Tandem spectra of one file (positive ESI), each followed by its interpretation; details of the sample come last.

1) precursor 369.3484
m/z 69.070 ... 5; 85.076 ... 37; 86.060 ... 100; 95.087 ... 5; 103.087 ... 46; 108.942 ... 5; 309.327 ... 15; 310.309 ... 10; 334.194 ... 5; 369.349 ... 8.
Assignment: C22H45N2O2+; most likely C22H44N2O2 as [M+H]+. No structure assigned. Confidence 0.98. RT = 649 s.
Assigned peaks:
  69.070 = C5H9+
  85.076 = C4H9N2+
  86.060 = C4H8NO+
  103.087 = C4H11N2O+
  309.327 = C20H41N2+ loss of C2H4O2
  369.349 = C22H45N2O2+ precursor
Structure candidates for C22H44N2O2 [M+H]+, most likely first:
  CCCCCCCCCCCCCCCCCC(=O)NCCNC(C)=O (in silico), p=17%
  not listed, p=83%

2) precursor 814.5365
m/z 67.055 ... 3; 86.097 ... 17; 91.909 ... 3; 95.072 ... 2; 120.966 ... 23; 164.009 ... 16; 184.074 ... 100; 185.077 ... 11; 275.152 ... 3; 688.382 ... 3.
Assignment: Level 4: C47H77NO8P+. RT = 637 s.
Assigned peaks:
  86.097 = C5H12N+
  184.074 = C5H15NO4P+

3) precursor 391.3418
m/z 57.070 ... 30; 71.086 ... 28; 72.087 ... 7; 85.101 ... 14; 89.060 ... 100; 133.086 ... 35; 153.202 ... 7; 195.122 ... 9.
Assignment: C22H47O5+; most likely C22H46O5 as [M+H]+. No structure assigned. Likely class: Organooxygen compounds. Confidence 0.98. RT = 648 s.
Assigned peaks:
  57.070 = C4H9+
  71.086 = C5H11+
  85.101 = C6H13+
  195.122 = C8H19O5+
Structure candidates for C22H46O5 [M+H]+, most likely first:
  2-[2-[2-(2-tetradecoxyethoxy)ethoxy]ethoxy]ethanol, CCCCCCCCCCCCCCOCCOCCOCCOCCO, p=54%
  not listed, p=46%

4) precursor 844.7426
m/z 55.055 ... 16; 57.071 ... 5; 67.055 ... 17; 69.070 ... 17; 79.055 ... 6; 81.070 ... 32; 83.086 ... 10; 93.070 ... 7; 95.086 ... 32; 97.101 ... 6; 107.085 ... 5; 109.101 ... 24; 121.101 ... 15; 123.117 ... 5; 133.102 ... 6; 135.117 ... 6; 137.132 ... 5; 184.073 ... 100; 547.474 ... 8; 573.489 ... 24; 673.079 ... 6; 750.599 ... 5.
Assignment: [M+NH4]+ of TG 50:4, C53H94O6 (rule-based lipid annotation). RT = 644 s.
Assigned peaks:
  55.055 = C4H7+
  57.071 = C4H9+
  67.055 = C5H7+
  69.070 = C5H9+
  79.055 = C6H7+
  81.070 = C6H9+
  83.086 = C6H11+
  93.070 = C7H9+
  95.086 = C7H11+
  97.101 = C7H13+
  107.085 = C8H11+
  109.101 = C8H13+
  121.101 = C9H13+
  123.117 = C9H15+
  133.102 = C10H13+
  135.117 = C10H15+
  137.132 = C10H17+
  547.474 = C35H63O4+
  573.489 = C37H65O4+

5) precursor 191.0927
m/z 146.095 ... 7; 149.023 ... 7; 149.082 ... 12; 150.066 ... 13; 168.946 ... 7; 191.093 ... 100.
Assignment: The ion is C9H11N4O+. Confidence 0.90. RT = 665 s.
Assigned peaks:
  149.082 = C7H9N4+ loss of C2H2O
  150.066 = C7H8N3O+ loss of C2H3N
  191.093 = C9H11N4O+ precursor

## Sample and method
Instrument: Q Exactive
Run type: blank
Data set: ABX 3D Mouse Plates 22-28
Keywords: 3DMouse
MassIVE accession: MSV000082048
